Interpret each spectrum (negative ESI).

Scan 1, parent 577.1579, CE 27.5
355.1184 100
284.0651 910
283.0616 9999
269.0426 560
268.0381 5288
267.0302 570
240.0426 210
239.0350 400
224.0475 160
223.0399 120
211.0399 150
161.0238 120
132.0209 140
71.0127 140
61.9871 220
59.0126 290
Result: C27H29O14-; most likely C27H30O14 as [M-H]-. No structure assigned. Class: Isoflavonoids.
Peaks:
  m/z 268.0381 C15H8O5-•
  m/z 283.0616 C16H11O5-

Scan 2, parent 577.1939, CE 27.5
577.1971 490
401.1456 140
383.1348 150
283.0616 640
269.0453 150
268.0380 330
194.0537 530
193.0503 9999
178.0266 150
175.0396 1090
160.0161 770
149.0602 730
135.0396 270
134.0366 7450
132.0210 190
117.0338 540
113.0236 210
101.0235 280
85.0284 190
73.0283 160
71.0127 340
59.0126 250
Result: C28H33O13-; most likely C28H34O13 as [M-H]-. No structure assigned. Class: Cinnamic acids and derivatives.
Peaks:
  m/z 117.0338 C8H5O-
  m/z 134.0366 C8H6O2-•
  m/z 149.0602 C9H9O2-
  m/z 175.0396 C10H7O3-
  m/z 193.0503 C10H9O4-
  m/z 283.0616 C16H11O5-
  m/z 577.1971 C28H33O13- precursor

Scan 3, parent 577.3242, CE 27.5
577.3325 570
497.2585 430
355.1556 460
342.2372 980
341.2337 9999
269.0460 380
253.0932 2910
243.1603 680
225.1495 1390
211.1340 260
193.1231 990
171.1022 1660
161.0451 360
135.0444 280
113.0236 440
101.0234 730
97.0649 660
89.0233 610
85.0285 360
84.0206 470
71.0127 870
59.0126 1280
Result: Composition C28H49O12-; not identified further.
Peaks:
  m/z 113.0236 C5H5O3-
  m/z 171.1022 C9H15O3-
  m/z 193.1231 C12H17O2-
  m/z 225.1495 C13H21O3-
  m/z 243.1603 C13H23O4-
  m/z 253.0932 C9H17O8-
  m/z 341.2337 C19H33O5-

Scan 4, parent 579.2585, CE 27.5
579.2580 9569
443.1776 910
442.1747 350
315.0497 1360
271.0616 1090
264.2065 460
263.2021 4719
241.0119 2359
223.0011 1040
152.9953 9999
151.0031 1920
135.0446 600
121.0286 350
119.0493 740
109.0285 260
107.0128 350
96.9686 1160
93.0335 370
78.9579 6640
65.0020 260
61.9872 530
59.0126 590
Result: [M-H]- of LPI 17:3, C26H45O12P (rule-based lipid annotation).
Peaks:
  m/z 135.0446 C8H7O2-
  m/z 152.9953 C3H6O5P-
  m/z 223.0011 C6H8O7P-
  m/z 241.0119 C6H10O8P-
  m/z 263.2021 C17H27O2-
  m/z 271.0616 C15H11O5-
  m/z 315.0497 C9H16O10P-
  m/z 579.2580 C26H44O12P- precursor

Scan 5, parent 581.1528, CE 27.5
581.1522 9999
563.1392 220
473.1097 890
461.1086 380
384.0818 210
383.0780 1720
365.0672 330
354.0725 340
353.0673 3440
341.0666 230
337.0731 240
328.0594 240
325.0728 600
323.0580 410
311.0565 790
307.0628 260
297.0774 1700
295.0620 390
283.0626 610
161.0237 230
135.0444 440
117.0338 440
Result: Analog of Schaftoside (O=c1cc(-c2ccc(O)cc2)oc2c(C3OCC(O)C(O)C3O)c(O)c(C3OC(CO)C(O)C(O)C3O)c(O)c12); mass difference +18.0106, +H2O. Ion formula C26H29O15-. Reads as water added: a hydrated form, or a less dehydrated ion of the same compound. The link is tentative.
Peaks:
  m/z 117.0338 C8H5O-
  m/z 135.0444 C8H7O2-
  m/z 161.0237 C9H5O3-
  m/z 295.0620 C17H11O5-
  m/z 297.0774 C17H13O5-
  m/z 311.0565 C17H11O6-
  m/z 325.0728 C18H13O6-
  m/z 337.0731 C19H13O6-
  m/z 341.0666 C18H13O7-
  m/z 353.0673 C19H13O7-
  m/z 383.0780 C20H15O8-
  m/z 461.1086 C22H21O11-
  m/z 473.1097 C23H21O11-
  m/z 563.1392 C26H27O14-
  m/z 581.1522 C26H29O15- precursor

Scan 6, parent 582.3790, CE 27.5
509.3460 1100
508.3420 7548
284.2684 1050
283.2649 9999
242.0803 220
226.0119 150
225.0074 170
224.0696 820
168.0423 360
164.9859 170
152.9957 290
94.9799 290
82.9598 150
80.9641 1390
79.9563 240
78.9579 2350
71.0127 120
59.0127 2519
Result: Lipid LPC 18:0 (C26H54NO7P, [M+CH3COO]-), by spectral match. Compound class: lysophosphatidylcholine.
Peaks:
  m/z 152.9957 C3H6O5P-
  m/z 168.0423 C4H11NO4P-
  m/z 224.0696 C7H15NO5P-
  m/z 242.0803 C7H17NO6P-
  m/z 283.2649 C18H35O2-
  m/z 508.3420 C25H51NO7P-

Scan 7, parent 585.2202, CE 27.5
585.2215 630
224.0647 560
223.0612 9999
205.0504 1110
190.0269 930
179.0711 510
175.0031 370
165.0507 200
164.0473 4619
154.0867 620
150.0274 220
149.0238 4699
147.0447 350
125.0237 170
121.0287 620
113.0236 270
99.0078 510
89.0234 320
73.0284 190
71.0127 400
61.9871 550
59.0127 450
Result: C27H37O14-; most likely C27H38O14 as [M-H]-. No structure assigned.
Peaks:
  m/z 121.0287 C7H5O2-
  m/z 149.0238 C8H5O3-
  m/z 164.0473 C9H8O3-•
  m/z 179.0711 C10H11O3-
  m/z 205.0504 C11H9O4-
  m/z 223.0612 C11H11O5-
  m/z 585.2215 C27H37O14- precursor

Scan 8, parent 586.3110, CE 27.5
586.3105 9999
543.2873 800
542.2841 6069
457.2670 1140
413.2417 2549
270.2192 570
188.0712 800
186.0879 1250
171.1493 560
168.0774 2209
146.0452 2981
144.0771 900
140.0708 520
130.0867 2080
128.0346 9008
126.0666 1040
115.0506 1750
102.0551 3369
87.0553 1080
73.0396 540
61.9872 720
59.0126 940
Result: C26H44N5O10-; most likely C26H45N5O10 as [M-H]-. No structure assigned.
Peaks:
  m/z 115.0506 C4H7N2O2-
  m/z 126.0666 C5H8N3O-
  m/z 128.0346 C5H6NO3-
  m/z 130.0867 C6H12NO2-
  m/z 144.0771 C5H10N3O2-
  m/z 146.0452 C5H8NO4-
  m/z 168.0774 C7H10N3O2-
  m/z 186.0879 C7H12N3O3-
  m/z 188.0712 C11H10NO2-
  m/z 270.2192 C14H28N3O2-
  m/z 413.2417 C19H33N4O6-
  m/z 457.2670 C21H37N4O7-
  m/z 542.2841 C24H40N5O9-
  m/z 586.3105 C26H44N5O10- precursor

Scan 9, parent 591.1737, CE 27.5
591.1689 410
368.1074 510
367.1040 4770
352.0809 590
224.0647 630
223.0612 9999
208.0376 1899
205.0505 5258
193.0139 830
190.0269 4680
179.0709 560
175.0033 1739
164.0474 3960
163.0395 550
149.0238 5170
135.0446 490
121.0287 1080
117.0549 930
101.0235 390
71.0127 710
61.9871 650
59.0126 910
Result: Composition C28H31O14-; not identified further.
Peaks:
  m/z 117.0549 C5H9O3-
  m/z 121.0287 C7H5O2-
  m/z 135.0446 C8H7O2-
  m/z 149.0238 C8H5O3-
  m/z 163.0395 C9H7O3-
  m/z 164.0474 C9H8O3-•
  m/z 179.0709 C10H11O3-
  m/z 190.0269 C10H6O4-•
  m/z 193.0139 C9H5O5-
  m/z 205.0505 C11H9O4-
  m/z 208.0376 C10H8O5-•
  m/z 223.0612 C11H11O5-
  m/z 367.1040 C17H19O9-
  m/z 591.1689 C28H31O14- precursor

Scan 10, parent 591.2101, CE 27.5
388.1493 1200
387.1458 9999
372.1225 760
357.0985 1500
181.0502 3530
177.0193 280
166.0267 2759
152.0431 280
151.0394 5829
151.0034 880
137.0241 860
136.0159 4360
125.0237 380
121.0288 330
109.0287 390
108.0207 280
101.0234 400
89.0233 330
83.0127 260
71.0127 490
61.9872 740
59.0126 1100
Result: C29H35O13-; most likely C29H36O13 as [M-H]-. No structure assigned. Class: Lignan glycosides.
Peaks:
  m/z 136.0159 C7H4O3-•
  m/z 137.0241 C7H5O3-
  m/z 151.0394 C8H7O3-
  m/z 166.0267 C8H6O4-•
  m/z 181.0502 C9H9O4-
  m/z 357.0985 C19H17O7-
  m/z 387.1458 C21H23O7-

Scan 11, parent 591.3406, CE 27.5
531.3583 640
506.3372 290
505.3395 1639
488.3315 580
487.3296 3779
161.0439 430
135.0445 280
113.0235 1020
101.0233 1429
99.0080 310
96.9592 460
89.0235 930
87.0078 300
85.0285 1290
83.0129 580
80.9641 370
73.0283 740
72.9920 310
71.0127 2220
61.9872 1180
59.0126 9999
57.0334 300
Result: Unassigned.

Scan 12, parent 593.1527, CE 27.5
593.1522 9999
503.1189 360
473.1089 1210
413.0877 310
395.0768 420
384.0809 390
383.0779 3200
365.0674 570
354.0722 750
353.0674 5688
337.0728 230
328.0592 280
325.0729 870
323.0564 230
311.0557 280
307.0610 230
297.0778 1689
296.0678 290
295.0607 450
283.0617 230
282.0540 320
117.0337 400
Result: Putatively Vicenin 2 (C27H30O15, [M-H]-): O=c1cc(-c2ccc(O)cc2)oc2c(C3OC(CO)C(O)C(O)C3O)c(O)c(C3OC(CO)C(O)C(O)C3O)c(O)c12. Class: Phenylpropanoids and polyketides / Flavonoids.
Peaks:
  m/z 283.0617 C16H11O5-
  m/z 295.0607 C17H11O5-
  m/z 297.0778 C17H13O5-
  m/z 307.0610 C18H11O5-
  m/z 311.0557 C17H11O6-
  m/z 323.0564 C18H11O6-
  m/z 325.0729 C18H13O6-
  m/z 337.0728 C19H13O6-
  m/z 353.0674 C19H13O7-
  m/z 365.0674 C20H13O7-
  m/z 383.0779 C20H15O8-
  m/z 395.0768 C21H15O8-
  m/z 413.0877 C21H17O9-
  m/z 473.1089 C23H21O11-
  m/z 503.1189 C24H23O12-
  m/z 593.1522 C27H29O15- precursor

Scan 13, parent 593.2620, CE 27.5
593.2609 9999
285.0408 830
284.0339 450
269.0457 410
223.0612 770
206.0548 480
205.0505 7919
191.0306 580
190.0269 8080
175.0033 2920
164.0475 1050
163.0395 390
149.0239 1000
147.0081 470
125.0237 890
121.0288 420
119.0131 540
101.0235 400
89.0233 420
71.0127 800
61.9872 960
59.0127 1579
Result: Composition C30H41O12-; not identified further.
Peaks:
  m/z 101.0235 C4H5O3-
  m/z 121.0288 C7H5O2-
  m/z 125.0237 C6H5O3-
  m/z 149.0239 C8H5O3-
  m/z 163.0395 C9H7O3-
  m/z 164.0475 C9H8O3-•
  m/z 190.0269 C10H6O4-•
  m/z 205.0505 C11H9O4-
  m/z 223.0612 C11H11O5-
  m/z 269.0457 C15H9O5-
  m/z 285.0408 C15H9O6-
  m/z 593.2609 C30H41O12- precursor

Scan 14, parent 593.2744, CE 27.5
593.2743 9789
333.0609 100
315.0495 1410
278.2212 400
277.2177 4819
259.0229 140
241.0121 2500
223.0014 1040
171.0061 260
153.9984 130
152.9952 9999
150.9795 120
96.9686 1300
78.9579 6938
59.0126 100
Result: Lipid: LPI 18:3 (C27H47O12P, [M-H]-). Double-bond position and branching are not determined.
Peaks:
  m/z 152.9952 C3H6O5P-
  m/z 223.0014 C6H8O7P-
  m/z 241.0121 C6H10O8P-
  m/z 277.2177 C18H29O2-
  m/z 315.0495 C9H16O10P-
  m/z 593.2743 C27H46O12P- precursor

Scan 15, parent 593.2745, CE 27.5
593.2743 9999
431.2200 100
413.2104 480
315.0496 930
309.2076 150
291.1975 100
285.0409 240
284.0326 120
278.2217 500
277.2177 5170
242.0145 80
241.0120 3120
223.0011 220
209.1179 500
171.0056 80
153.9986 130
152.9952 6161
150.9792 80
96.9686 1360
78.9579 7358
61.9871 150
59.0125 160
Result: Level 3: LPI 18:3 | C27H47O12P | [M-H]-.
Peaks:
  m/z 152.9952 C3H6O5P-
  m/z 209.1179 C12H17O3-
  m/z 241.0120 C6H10O8P-
  m/z 277.2177 C18H29O2-
  m/z 315.0496 C9H16O10P-
  m/z 413.2104 C21H34O6P-
  m/z 593.2743 C27H46O12P- precursor

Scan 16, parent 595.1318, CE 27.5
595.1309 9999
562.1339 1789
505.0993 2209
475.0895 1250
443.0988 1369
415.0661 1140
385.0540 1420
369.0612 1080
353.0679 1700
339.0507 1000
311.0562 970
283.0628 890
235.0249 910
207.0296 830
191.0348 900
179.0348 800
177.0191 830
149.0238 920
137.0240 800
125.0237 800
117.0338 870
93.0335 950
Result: C26H27O16-; most likely C26H28O16 as [M-H]-. No structure assigned.
Peaks:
  m/z 117.0338 C8H5O-
  m/z 125.0237 C6H5O3-
  m/z 137.0240 C7H5O3-
  m/z 149.0238 C8H5O3-
  m/z 177.0191 C9H5O4-
  m/z 179.0348 C9H7O4-
  m/z 191.0348 C10H7O4-
  m/z 207.0296 C10H7O5-
  m/z 235.0249 C11H7O6-
  m/z 311.0562 C17H11O6-
  m/z 339.0507 C18H11O7-
  m/z 353.0679 C19H13O7-
  m/z 369.0612 C19H13O8-
  m/z 415.0661 C20H15O10-
  m/z 443.0988 C22H19O10-
  m/z 475.0895 C22H19O12-
  m/z 505.0993 C23H21O13-
  m/z 595.1309 C26H27O16- precursor

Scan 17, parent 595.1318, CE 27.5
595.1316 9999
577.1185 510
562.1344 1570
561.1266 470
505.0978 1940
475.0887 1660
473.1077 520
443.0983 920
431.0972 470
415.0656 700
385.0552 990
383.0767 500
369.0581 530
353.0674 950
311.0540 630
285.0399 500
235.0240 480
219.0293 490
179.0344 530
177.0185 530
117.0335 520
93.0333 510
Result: C26H27O16-; most likely C26H28O16 as [M-H]-. No structure assigned.
Peaks:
  m/z 177.0185 C9H5O4-
  m/z 179.0344 C9H7O4-
  m/z 219.0293 C11H7O5-
  m/z 285.0399 C15H9O6-
  m/z 353.0674 C19H13O7-
  m/z 383.0767 C20H15O8-
  m/z 431.0972 C21H19O10-
  m/z 443.0983 C22H19O10-
  m/z 473.1077 C23H21O11-
  m/z 475.0887 C22H19O12-
  m/z 505.0978 C23H21O13-
  m/z 577.1185 C26H25O15-
  m/z 595.1316 C26H27O16- precursor

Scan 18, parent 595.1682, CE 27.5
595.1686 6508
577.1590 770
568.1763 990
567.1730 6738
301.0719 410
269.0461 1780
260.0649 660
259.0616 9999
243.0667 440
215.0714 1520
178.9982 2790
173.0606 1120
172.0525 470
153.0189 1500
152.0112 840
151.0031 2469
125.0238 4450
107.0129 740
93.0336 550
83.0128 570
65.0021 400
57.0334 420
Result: C27H31O15-; most likely C27H32O15 as [M-H]-. No structure assigned. Class: Flavonoids.
Peaks:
  m/z 125.0238 C6H5O3-
  m/z 153.0189 C7H5O4-
  m/z 173.0606 C11H9O2-
  m/z 215.0714 C13H11O3-
  m/z 243.0667 C14H11O4-
  m/z 259.0616 C14H11O5-
  m/z 269.0461 C15H9O5-
  m/z 301.0719 C16H13O6-
  m/z 567.1730 C26H31O14-
  m/z 577.1590 C27H29O14-
  m/z 595.1686 C27H31O15- precursor
Structure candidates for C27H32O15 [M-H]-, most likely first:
  CC1OC(OC2C(Oc3cc(O)c4c(c3)OC(c3ccc(O)cc3)C(O)C4=O)OC(CO)C(O)C2O)C(O)C(O)C1O, p=0.07
  CC1OC(OCC2OC(Oc3cc(O)cc4c3C(=O)C(O)(Cc3ccc(O)cc3)O4)C(O)C(O)C2O)C(O)C(O)C1O, p=0.04
  not listed, p=0.89

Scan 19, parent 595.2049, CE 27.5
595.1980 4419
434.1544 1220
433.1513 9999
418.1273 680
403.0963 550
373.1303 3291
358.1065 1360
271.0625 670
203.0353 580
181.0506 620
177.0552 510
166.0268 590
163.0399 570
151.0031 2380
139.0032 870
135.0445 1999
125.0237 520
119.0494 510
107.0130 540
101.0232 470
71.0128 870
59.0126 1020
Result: C28H35O14-; most likely C28H36O14 as [M-H]-. No structure assigned.
Peaks:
  m/z 119.0494 C8H7O-
  m/z 125.0237 C6H5O3-
  m/z 135.0445 C8H7O2-
  m/z 163.0399 C9H7O3-
  m/z 177.0552 C10H9O3-
  m/z 181.0506 C9H9O4-
  m/z 203.0353 C11H7O4-
  m/z 271.0625 C15H11O5-
  m/z 358.1065 C19H18O7-•
  m/z 373.1303 C20H21O7-
  m/z 433.1513 C22H25O9-
  m/z 595.1980 C28H35O14- precursor
Structure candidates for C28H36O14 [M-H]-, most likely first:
  COc1cc(C2OC(OC3OC(CO)C(O)C(O)C3O)C3C(c4cc(OC)c(O)c(OC)c4)OCC23)cc(OC)c1O (in silico), p=0.06
  COc1cc(C(=O)C2COC(c3cc(OC)c(O)c(OC)c3)C2COC2OC(CO)C(O)C(O)C2O)cc(OC)c1O, p=0.05
  not listed, p=0.89

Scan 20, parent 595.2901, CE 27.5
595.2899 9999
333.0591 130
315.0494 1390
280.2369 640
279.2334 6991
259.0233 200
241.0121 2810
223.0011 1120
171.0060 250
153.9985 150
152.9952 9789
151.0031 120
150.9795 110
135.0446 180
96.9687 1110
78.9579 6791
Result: Fragments are those of a lysophosphatidylinositol. Mass fits LPI 18:2, C27H49O12P, as [M-H]-.
Peaks:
  m/z 152.9952 C3H6O5P-
  m/z 223.0011 C6H8O7P-
  m/z 241.0121 C6H10O8P-
  m/z 279.2334 C18H31O2-
  m/z 315.0494 C9H16O10P-
  m/z 595.2899 C27H48O12P- precursor

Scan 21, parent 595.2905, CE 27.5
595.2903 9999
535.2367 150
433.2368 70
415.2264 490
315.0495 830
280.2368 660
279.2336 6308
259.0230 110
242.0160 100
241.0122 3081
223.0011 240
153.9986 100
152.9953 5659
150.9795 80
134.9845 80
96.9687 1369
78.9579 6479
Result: [M-H]- of LPI 18:2, C27H49O12P (rule-based lipid annotation).
Peaks:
  m/z 152.9953 C3H6O5P-
  m/z 241.0122 C6H10O8P-
  m/z 279.2336 C18H31O2-
  m/z 315.0495 C9H16O10P-
  m/z 415.2264 C21H36O6P-
  m/z 595.2903 C27H48O12P- precursor

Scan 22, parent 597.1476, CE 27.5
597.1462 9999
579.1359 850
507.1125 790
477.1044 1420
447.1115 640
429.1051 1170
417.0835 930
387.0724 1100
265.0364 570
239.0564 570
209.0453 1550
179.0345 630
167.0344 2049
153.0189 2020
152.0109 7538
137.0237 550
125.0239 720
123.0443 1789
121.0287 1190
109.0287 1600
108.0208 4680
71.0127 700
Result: C26H29O16-; most likely C26H30O16 as [M-H]-. No structure assigned. Class: Tannins.
Peaks:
  m/z 109.0287 C6H5O2-
  m/z 121.0287 C7H5O2-
  m/z 123.0443 C7H7O2-
  m/z 125.0239 C6H5O3-
  m/z 137.0237 C7H5O3-
  m/z 152.0109 C7H4O4-•
  m/z 153.0189 C7H5O4-
  m/z 167.0344 C8H7O4-
  m/z 179.0345 C9H7O4-
  m/z 209.0453 C10H9O5-
  m/z 239.0564 C11H11O6-
  m/z 265.0364 C12H9O7-
  m/z 387.0724 C19H15O9-
  m/z 417.0835 C20H17O10-
  m/z 429.1051 C18H21O12-
  m/z 477.1044 C22H21O12-
  m/z 579.1359 C26H27O15-
  m/z 597.1462 C26H29O16- precursor
Structure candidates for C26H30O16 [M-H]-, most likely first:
  COc1cc(C(=O)OCC2(O)COC(OC3C(Oc4ccc(O)c(C(=O)O)c4)OC(CO)C(O)C3O)C2O)ccc1O (in silico), p=0.16
  not listed, p=0.84

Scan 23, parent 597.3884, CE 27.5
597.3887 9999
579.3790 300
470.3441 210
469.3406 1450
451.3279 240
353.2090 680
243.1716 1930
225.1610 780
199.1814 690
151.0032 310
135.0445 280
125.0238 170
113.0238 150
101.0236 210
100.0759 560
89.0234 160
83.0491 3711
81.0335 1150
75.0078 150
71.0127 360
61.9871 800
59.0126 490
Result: Composition C30H53N4O8-; not identified further. Class: Fatty Acyls.
Peaks:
  m/z 81.0335 C3H3N3-•
  m/z 113.0238 C5H5O3-
  m/z 125.0238 C6H5O3-
  m/z 135.0445 C8H7O2-
  m/z 199.1814 C11H23N2O-
  m/z 225.1610 C12H21N2O2-
  m/z 243.1716 C12H23N2O3-
  m/z 353.2090 C18H29N2O5-
  m/z 469.3406 C24H45N4O5-
  m/z 579.3790 C30H51N4O7-
  m/z 597.3887 C30H53N4O8- precursor

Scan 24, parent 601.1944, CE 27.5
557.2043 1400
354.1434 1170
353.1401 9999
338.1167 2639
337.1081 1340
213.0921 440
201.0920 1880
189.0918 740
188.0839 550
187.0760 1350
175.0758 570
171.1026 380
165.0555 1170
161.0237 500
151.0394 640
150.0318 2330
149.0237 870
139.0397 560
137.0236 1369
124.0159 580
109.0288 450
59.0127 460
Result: No annotation.

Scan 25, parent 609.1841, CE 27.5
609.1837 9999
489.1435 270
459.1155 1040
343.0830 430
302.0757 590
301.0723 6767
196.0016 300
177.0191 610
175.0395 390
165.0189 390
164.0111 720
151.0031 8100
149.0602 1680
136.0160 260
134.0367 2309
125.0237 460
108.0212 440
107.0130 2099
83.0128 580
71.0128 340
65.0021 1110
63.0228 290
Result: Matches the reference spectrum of 7-[(2-O-alpha-L-Rhamnopyranosyl-beta-D-glucopyranosyl)oxy]-4',5-dihydroxy-3'-methoxyflavanone. Formula C28H34O15, ion [M-H]-, structure COc1cc(C2CC(=O)c3c(O)cc(OC4OC(CO)C(O)C(O)C4OC4OC(C)C(O)C(O)C4O)cc3O2)ccc1O. No standard was run, so an isomer is possible.
Peaks:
  m/z 125.0237 C6H5O3-
  m/z 134.0367 C8H6O2-•
  m/z 149.0602 C9H9O2-
  m/z 165.0189 C8H5O4-
  m/z 175.0395 C10H7O3-
  m/z 177.0191 C9H5O4-
  m/z 301.0723 C16H13O6-
  m/z 343.0830 C18H15O7-
  m/z 609.1837 C28H33O15- precursor

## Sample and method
Source given for the study: Ormosia hosiei
MS platform: Q Exactive
Dataset: Reference metabolome of Ormosia hosiei, several tissues, redundant spectra removed
